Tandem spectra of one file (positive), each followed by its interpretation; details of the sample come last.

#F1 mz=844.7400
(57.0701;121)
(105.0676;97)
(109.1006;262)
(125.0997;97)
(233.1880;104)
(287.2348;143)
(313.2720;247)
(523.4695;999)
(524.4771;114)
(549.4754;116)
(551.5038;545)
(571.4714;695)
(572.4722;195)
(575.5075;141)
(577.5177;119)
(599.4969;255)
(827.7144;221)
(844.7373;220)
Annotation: Level 3: TG 50:4 | C53H94O6 | [M+NH4]+.
Fragment ions: m/z 57.0701 C4H9+ | m/z 109.1006 C8H13+ | m/z 233.1880 C16H25O+ | m/z 287.2348 C20H31O+ | m/z 313.2720 C19H37O3+ | m/z 523.4695 C33H63O4+ | m/z 549.4754 C34H63NO4+• | m/z 551.5038 C35H67O4+ | m/z 571.4714 C37H63O4+ | m/z 577.5177 C37H69O4+ | m/z 827.7144 C53H95O6+ | m/z 844.7373 C53H98NO6+ (precursor)

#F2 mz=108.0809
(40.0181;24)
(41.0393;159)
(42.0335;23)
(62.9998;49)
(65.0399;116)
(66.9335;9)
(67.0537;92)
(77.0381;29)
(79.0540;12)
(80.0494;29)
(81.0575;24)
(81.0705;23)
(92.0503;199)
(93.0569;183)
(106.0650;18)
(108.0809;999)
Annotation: Neutral formula C7H9N ([M+H]+); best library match 2,6-Dimethylpyridine, SMILES Cc1cccc(C)n1. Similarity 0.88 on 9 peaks.
Fragment ions: m/z 41.0393 C3H5+ | m/z 42.0335 C2H4N+ | m/z 67.0537 C5H7+ | m/z 79.0540 C6H7+ | m/z 80.0494 C5H6N+ | m/z 92.0503 C6H6N+ | m/z 93.0569 C6H7N+• | m/z 108.0809 C7H10N+ (precursor)

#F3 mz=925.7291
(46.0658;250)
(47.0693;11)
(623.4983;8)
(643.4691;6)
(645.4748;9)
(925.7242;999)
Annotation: Not annotated.

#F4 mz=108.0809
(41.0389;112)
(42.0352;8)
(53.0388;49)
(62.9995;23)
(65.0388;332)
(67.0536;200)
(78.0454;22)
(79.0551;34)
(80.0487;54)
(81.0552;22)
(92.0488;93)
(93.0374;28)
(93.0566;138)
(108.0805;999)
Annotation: Neutral formula C7H9N ([M+H]+); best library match 2,6-Dimethylpyridine, SMILES Cc1cccc(C)n1. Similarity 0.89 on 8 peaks.
Fragment ions: m/z 41.0389 C3H5+ | m/z 65.0388 C5H5+ | m/z 67.0536 C5H7+ | m/z 79.0551 C6H7+ | m/z 80.0487 C5H6N+ | m/z 92.0488 C6H6N+ | m/z 93.0566 C6H7N+• | m/z 108.0805 C7H10N+ (precursor)

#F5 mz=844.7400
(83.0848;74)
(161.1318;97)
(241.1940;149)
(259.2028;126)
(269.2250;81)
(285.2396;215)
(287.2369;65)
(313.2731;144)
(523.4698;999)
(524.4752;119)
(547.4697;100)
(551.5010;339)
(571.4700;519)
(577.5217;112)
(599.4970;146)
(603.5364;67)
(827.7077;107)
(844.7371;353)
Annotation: Lipid: TG 50:4 (C53H94O6, [M+NH4]+).
Fragment ions: m/z 83.0848 C6H11+ | m/z 161.1318 C12H17+ | m/z 241.1940 C18H25+ | m/z 269.2250 C20H29+ | m/z 285.2396 C17H33O3+ | m/z 287.2369 C20H31O+ | m/z 313.2731 C19H37O3+ | m/z 523.4698 C33H63O4+ | m/z 547.4697 C35H63O4+ | m/z 551.5010 C35H67O4+ | m/z 571.4700 C37H63O4+ | m/z 577.5217 C37H69O4+ | m/z 603.5364 C39H71O4+ | m/z 827.7077 C53H95O6+ | m/z 844.7371 C53H98NO6+ (precursor)

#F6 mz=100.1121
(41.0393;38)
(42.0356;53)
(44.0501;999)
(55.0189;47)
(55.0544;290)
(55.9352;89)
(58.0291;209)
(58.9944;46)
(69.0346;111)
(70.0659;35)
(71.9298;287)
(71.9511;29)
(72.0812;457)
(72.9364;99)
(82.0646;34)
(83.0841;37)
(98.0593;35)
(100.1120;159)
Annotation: Likely formula C6H13N ([M+H]+, ion C6H14N+).
Possible structures for C6H13N [M+H]+ (probability): CC1CCCCN1 0.13 | Cyclohexylamine, NC1CCCCC1 0.06 | 2,5-dimethylpyrrolidine, CC1CCC(C)N1 0.03 | something else 0.78
Fragment ions: m/z 44.0501 C2H6N+ | m/z 55.0544 C4H7+ | m/z 72.0812 C4H10N+ | m/z 100.1120 C6H14N+ (precursor)

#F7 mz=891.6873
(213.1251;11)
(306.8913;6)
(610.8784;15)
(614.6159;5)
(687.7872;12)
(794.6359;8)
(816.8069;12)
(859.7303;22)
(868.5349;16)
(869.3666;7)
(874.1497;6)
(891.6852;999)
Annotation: Unassigned.

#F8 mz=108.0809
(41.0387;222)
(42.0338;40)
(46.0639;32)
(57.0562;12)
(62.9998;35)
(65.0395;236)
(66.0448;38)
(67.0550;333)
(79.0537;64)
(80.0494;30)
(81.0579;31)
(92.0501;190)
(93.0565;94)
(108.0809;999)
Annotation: Level 2: 2,6-Dimethylpyridine | C7H9N | [M+H]+ | Cc1cccc(C)n1. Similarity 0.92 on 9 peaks.
Fragment ions: m/z 41.0387 C3H5+ | m/z 42.0338 C2H4N+ | m/z 65.0395 C5H5+ | m/z 67.0550 C5H7+ | m/z 79.0537 C6H7+ | m/z 80.0494 C5H6N+ | m/z 92.0501 C6H6N+ | m/z 93.0565 C6H7N+• | m/z 108.0809 C7H10N+ (precursor)

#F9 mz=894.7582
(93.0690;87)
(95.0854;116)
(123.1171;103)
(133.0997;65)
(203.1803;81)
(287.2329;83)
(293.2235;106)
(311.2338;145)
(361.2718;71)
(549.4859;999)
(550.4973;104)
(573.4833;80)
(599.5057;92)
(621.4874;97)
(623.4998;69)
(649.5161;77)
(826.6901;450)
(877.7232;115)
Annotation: The ion is C57H100NO6+.
Fragment ions: m/z 93.0690 C7H9+ | m/z 95.0854 C7H11+ | m/z 123.1171 C9H15+ | m/z 133.0997 C10H13+ | m/z 203.1803 C15H23+ | m/z 293.2235 C22H29+ | m/z 311.2338 C22H31O+ | m/z 361.2718 C23H37O3+ | m/z 549.4859 C35H65O4+ | m/z 550.4973 C38H64NO+ | m/z 573.4833 C37H65O4+ | m/z 599.5057 C39H67O4+ | m/z 621.4874 C41H65O4+ | m/z 623.4998 C41H67O4+ | m/z 649.5161 C43H69O4+ | m/z 826.6901 C52H92NO6+ | m/z 877.7232 C57H97O6+

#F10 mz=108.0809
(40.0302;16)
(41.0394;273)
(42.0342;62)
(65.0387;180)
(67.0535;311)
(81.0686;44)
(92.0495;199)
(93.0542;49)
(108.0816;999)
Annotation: [M+H]+, C7H9N, Cc1cccc(C)n1, 2,6-Dimethylpyridine [level 2]. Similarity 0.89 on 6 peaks.
Fragment ions: m/z 41.0394 C3H5+ | m/z 42.0342 C2H4N+ | m/z 65.0387 C5H5+ | m/z 67.0535 C5H7+ | m/z 92.0495 C6H6N+ | m/z 108.0816 C7H10N+ (precursor)

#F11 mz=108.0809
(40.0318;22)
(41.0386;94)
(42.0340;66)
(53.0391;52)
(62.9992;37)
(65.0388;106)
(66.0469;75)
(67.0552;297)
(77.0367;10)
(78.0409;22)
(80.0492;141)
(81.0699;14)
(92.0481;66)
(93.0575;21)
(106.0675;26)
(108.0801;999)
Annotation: Tentative: 2,6-Dimethylpyridine (C7H9N, [M+H]+), Cc1cccc(C)n1, or a close isomer. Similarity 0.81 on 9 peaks.
Fragment ions: m/z 41.0386 C3H5+ | m/z 42.0340 C2H4N+ | m/z 65.0388 C5H5+ | m/z 67.0552 C5H7+ | m/z 80.0492 C5H6N+ | m/z 92.0481 C6H6N+ | m/z 108.0801 C7H10N+ (precursor)

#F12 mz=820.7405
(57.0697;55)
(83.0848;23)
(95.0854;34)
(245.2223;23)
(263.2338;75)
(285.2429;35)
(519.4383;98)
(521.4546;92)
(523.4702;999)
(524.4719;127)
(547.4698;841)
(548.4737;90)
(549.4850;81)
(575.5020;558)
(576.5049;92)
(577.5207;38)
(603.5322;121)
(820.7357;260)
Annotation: Lipid: TG 48:2 (C51H94O6, [M+NH4]+).
Fragment ions: m/z 57.0697 C4H9+ | m/z 519.4383 C33H59O4+ | m/z 521.4546 C33H61O4+ | m/z 523.4702 C33H63O4+ | m/z 547.4698 C35H63O4+ | m/z 549.4850 C35H65O4+ | m/z 575.5020 C37H67O4+ | m/z 603.5322 C39H71O4+ | m/z 820.7357 C51H98NO6+ (precursor)

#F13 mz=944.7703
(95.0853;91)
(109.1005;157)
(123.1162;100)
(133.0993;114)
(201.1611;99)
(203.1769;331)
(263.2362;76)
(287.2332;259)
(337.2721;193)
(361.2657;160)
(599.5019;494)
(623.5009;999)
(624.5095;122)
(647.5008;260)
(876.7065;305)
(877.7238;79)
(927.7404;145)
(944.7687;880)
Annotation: The ion is C61H102NO6+.
Fragment ions: m/z 95.0853 C7H11+ | m/z 109.1005 C8H13+ | m/z 123.1162 C9H15+ | m/z 263.2362 C18H31O+ | m/z 337.2721 C21H37O3+ | m/z 599.5019 C39H67O4+ | m/z 623.5009 C41H67O4+ | m/z 647.5008 C43H67O4+ | m/z 876.7065 C56H94NO6+ | m/z 877.7238 C57H97O6+ | m/z 927.7404 C61H99O6+ | m/z 944.7687 C61H102NO6+ (precursor)

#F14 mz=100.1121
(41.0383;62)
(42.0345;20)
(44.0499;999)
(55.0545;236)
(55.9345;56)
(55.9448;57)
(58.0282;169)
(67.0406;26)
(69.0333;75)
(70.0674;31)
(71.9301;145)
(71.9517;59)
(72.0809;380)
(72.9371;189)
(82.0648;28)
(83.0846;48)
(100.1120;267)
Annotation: Likely formula C6H13N ([M+H]+, ion C6H14N+).
Possible structures for C6H13N [M+H]+ (probability): CC1CCCCN1 0.13 | Cyclohexylamine, NC1CCCCC1 0.06 | 2,5-dimethylpyrrolidine, CC1CCC(C)N1 0.03 | something else 0.78
Fragment ions: m/z 41.0383 C3H5+ | m/z 44.0499 C2H6N+ | m/z 55.0545 C4H7+ | m/z 72.0809 C4H10N+ | m/z 83.0846 C6H11+ | m/z 100.1120 C6H14N+ (precursor)

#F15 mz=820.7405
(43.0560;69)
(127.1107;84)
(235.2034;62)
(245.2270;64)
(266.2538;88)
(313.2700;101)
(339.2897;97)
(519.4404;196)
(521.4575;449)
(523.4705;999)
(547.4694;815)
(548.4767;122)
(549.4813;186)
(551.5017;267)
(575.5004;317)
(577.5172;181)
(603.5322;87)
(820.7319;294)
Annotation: Level 3: TG 48:2 | C51H94O6 | [M+NH4]+.
Fragment ions: m/z 127.1107 C8H15O+ | m/z 235.2034 C16H27O+ | m/z 245.2270 C18H29+ | m/z 339.2897 C21H39O3+ | m/z 519.4404 C33H59O4+ | m/z 521.4575 C33H61O4+ | m/z 523.4705 C33H63O4+ | m/z 547.4694 C35H63O4+ | m/z 548.4767 C35H64O4+• | m/z 551.5017 C35H67O4+ | m/z 575.5004 C37H67O4+ | m/z 577.5172 C37H69O4+ | m/z 603.5322 C39H71O4+ | m/z 820.7319 C51H98NO6+ (precursor)

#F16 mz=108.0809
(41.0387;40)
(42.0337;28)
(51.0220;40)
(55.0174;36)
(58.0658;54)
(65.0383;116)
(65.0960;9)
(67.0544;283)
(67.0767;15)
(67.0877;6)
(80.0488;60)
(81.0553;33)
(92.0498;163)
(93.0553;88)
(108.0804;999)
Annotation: C7H9N, [M+H]+: 2,6-Dimethylpyridine or an isomer (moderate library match). Cc1cccc(C)n1. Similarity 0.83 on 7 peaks.
Fragment ions: m/z 41.0387 C3H5+ | m/z 42.0337 C2H4N+ | m/z 65.0383 C5H5+ | m/z 67.0544 C5H7+ | m/z 80.0488 C5H6N+ | m/z 92.0498 C6H6N+ | m/z 108.0804 C7H10N+ (precursor)

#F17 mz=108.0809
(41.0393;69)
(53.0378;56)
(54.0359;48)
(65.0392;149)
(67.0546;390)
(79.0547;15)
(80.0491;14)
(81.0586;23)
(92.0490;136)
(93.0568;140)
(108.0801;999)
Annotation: Neutral formula C7H9N ([M+H]+); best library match 2,6-Dimethylpyridine, SMILES Cc1cccc(C)n1. Could also be 3,5-Dimethylpyridine (Cc1cncc(C)c1). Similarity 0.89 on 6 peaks.
Fragment ions: m/z 65.0392 C5H5+ | m/z 67.0546 C5H7+ | m/z 79.0547 C6H7+ | m/z 80.0491 C5H6N+ | m/z 92.0490 C6H6N+ | m/z 93.0568 C6H7N+• | m/z 108.0801 C7H10N+ (precursor)

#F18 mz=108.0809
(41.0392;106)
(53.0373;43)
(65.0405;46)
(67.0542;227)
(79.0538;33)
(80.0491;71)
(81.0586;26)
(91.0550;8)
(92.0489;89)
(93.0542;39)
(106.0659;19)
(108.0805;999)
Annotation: 2,6-Dimethylpyridine, C7H9N, [M+H]+, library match (level 2). SMILES Cc1cccc(C)n1. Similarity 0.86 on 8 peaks.
Fragment ions: m/z 41.0392 C3H5+ | m/z 67.0542 C5H7+ | m/z 79.0538 C6H7+ | m/z 80.0491 C5H6N+ | m/z 92.0489 C6H6N+ | m/z 108.0805 C7H10N+ (precursor)

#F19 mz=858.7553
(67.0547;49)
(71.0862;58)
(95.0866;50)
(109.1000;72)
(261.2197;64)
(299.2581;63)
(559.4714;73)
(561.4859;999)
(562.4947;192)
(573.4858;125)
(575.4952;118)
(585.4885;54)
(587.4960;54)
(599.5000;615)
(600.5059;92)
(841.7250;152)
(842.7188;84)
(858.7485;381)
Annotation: triacylglycerol; TG 51:4; C54H96O6; [M+NH4]+.
Fragment ions: m/z 67.0547 C5H7+ | m/z 71.0862 C5H11+ | m/z 109.1000 C8H13+ | m/z 261.2197 C18H29O+ | m/z 299.2581 C18H35O3+ | m/z 559.4714 C36H63O4+ | m/z 561.4859 C36H65O4+ | m/z 562.4947 C36H66O4+• | m/z 573.4858 C37H65O4+ | m/z 585.4885 C38H65O4+ | m/z 599.5000 C39H67O4+ | m/z 841.7250 C54H97O6+ | m/z 842.7188 C53H96NO6+ | m/z 858.7485 C54H100NO6+ (precursor)

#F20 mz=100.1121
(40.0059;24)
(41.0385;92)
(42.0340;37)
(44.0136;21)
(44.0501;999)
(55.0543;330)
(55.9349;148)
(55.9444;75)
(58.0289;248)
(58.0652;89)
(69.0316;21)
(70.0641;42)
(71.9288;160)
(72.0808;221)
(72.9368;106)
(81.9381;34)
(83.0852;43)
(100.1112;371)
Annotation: Likely formula C6H13N ([M+H]+, ion C6H14N+).
Possible structures for C6H13N [M+H]+ (probability): CC1CCCCN1 0.13 | Cyclohexylamine, NC1CCCCC1 0.06 | 2,5-dimethylpyrrolidine, CC1CCC(C)N1 0.03 | something else 0.78
Fragment ions: m/z 41.0385 C3H5+ | m/z 44.0501 C2H6N+ | m/z 55.0543 C4H7+ | m/z 58.0652 C3H8N+ | m/z 70.0641 C4H8N+ | m/z 72.0808 C4H10N+ | m/z 83.0852 C6H11+ | m/z 100.1112 C6H14N+ (precursor)

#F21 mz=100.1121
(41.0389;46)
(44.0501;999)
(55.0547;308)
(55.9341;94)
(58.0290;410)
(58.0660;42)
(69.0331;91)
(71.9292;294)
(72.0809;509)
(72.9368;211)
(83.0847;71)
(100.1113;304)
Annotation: Likely formula C6H13N ([M+H]+, ion C6H14N+).
Possible structures for C6H13N [M+H]+ (probability): CC1CCCCN1 0.13 | Cyclohexylamine, NC1CCCCC1 0.06 | 2,5-dimethylpyrrolidine, CC1CCC(C)N1 0.03 | something else 0.78
Fragment ions: m/z 41.0389 C3H5+ | m/z 44.0501 C2H6N+ | m/z 55.0547 C4H7+ | m/z 58.0660 C3H8N+ | m/z 72.0809 C4H10N+ | m/z 83.0847 C6H11+ | m/z 100.1113 C6H14N+ (precursor)

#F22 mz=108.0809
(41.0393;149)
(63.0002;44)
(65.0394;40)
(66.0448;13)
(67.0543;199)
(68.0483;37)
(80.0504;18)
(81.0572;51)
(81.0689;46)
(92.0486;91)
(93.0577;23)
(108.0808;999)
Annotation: Level 3: C7H9N | [M+H]+ | 2,6-Dimethylpyridine or isomer | Cc1cccc(C)n1. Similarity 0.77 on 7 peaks.
Fragment ions: m/z 41.0393 C3H5+ | m/z 65.0394 C5H5+ | m/z 67.0543 C5H7+ | m/z 80.0504 C5H6N+ | m/z 92.0486 C6H6N+ | m/z 93.0577 C6H7N+• | m/z 108.0808 C7H10N+ (precursor)

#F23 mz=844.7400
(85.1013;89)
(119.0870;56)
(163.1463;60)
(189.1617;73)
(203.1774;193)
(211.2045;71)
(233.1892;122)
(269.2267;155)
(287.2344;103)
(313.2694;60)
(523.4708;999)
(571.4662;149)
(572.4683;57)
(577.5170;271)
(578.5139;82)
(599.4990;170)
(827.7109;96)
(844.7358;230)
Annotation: Level 3: TG 50:4 | C53H94O6 | [M+NH4]+. Only the total of carbons and double bonds is known.
Fragment ions: m/z 85.1013 C6H13+ | m/z 203.1774 C15H23+ | m/z 211.2045 C14H27O+ | m/z 233.1892 C16H25O+ | m/z 269.2267 C20H29+ | m/z 287.2344 C20H31O+ | m/z 523.4708 C33H63O4+ | m/z 577.5170 C37H69O4+ | m/z 578.5139 C36H68NO4+ | m/z 599.4990 C39H67O4+ | m/z 827.7109 C53H95O6+ | m/z 844.7358 C53H98NO6+ (precursor)

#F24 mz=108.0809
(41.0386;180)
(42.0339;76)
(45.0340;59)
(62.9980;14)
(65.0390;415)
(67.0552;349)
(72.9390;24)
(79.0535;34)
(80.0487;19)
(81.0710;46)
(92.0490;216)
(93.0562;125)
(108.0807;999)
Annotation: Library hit: 2,6-Dimethylpyridine; C7H9N; [M+H]+; Cc1cccc(C)n1. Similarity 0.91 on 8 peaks.
Fragment ions: m/z 41.0386 C3H5+ | m/z 42.0339 C2H4N+ | m/z 65.0390 C5H5+ | m/z 67.0552 C5H7+ | m/z 79.0535 C6H7+ | m/z 80.0487 C5H6N+ | m/z 92.0490 C6H6N+ | m/z 93.0562 C6H7N+• | m/z 108.0807 C7H10N+ (precursor)

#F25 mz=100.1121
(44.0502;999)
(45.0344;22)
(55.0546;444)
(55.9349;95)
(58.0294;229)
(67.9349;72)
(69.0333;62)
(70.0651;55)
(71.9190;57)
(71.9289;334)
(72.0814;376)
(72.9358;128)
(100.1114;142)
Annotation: Likely formula C6H13N ([M+H]+, ion C6H14N+).
Possible structures for C6H13N [M+H]+ (probability): CC1CCCCN1 0.23 | 4-Methylpiperidine, CC1CCNCC1 0.06 | Hexamethyleneimine, C1CCCNCC1 0.05 | Cyclohexylamine, NC1CCCCC1 0.05 | something else 0.61
Fragment ions: m/z 44.0502 C2H6N+ | m/z 55.0546 C4H7+ | m/z 70.0651 C4H8N+ | m/z 72.0814 C4H10N+ | m/z 100.1114 C6H14N+ (precursor)

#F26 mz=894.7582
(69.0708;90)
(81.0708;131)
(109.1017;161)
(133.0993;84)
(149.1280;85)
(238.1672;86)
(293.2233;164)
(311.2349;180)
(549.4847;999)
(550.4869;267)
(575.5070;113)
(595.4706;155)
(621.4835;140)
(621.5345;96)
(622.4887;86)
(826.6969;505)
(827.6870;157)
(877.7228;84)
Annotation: Likely formula C57H96O6 ([M+NH4]+, ion C57H100NO6+).
Fragment ions: m/z 69.0708 C5H9+ | m/z 81.0708 C6H9+ | m/z 109.1017 C8H13+ | m/z 311.2349 C22H31O+ | m/z 549.4847 C35H65O4+ | m/z 595.4706 C39H63O4+ | m/z 621.4835 C41H65O4+ | m/z 826.6969 C53H94O6+• | m/z 827.6870 C56H91O4+ | m/z 877.7228 C57H97O6+

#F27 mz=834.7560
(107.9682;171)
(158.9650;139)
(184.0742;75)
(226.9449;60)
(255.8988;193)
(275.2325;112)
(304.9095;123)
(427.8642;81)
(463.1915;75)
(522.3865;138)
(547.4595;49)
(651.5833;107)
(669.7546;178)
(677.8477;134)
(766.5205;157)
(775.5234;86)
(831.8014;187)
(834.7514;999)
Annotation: Not annotated.

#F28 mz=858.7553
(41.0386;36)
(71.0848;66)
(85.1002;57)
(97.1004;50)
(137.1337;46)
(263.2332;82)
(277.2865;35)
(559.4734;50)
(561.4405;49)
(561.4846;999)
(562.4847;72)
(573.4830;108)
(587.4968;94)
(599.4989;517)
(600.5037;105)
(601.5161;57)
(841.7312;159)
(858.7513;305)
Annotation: Level 3: TG 51:4 | C54H96O6 | [M+NH4]+.
Fragment ions: m/z 71.0848 C5H11+ | m/z 85.1002 C6H13+ | m/z 97.1004 C7H13+ | m/z 559.4734 C36H63O4+ | m/z 561.4846 C36H65O4+ | m/z 562.4847 C35H64NO4+ | m/z 573.4830 C37H65O4+ | m/z 599.4989 C39H67O4+ | m/z 601.5161 C39H69O4+ | m/z 841.7312 C54H97O6+ | m/z 858.7513 C54H100NO6+ (precursor)

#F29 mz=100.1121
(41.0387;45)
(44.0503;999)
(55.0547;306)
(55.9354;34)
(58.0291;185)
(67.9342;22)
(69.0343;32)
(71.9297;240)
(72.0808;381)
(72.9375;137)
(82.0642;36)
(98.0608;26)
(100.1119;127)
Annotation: Likely formula C6H13N ([M+H]+, ion C6H14N+).
Possible structures for C6H13N [M+H]+ (probability): CC1CCCCN1 0.13 | Cyclohexylamine, NC1CCCCC1 0.06 | 2,5-dimethylpyrrolidine, CC1CCC(C)N1 0.03 | something else 0.78
Fragment ions: m/z 41.0387 C3H5+ | m/z 44.0503 C2H6N+ | m/z 55.0547 C4H7+ | m/z 72.0808 C4H10N+ | m/z 100.1119 C6H14N+ (precursor)

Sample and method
Species: Homo sapiens
Instrument: 6545 Q-TOF LC/MS
Study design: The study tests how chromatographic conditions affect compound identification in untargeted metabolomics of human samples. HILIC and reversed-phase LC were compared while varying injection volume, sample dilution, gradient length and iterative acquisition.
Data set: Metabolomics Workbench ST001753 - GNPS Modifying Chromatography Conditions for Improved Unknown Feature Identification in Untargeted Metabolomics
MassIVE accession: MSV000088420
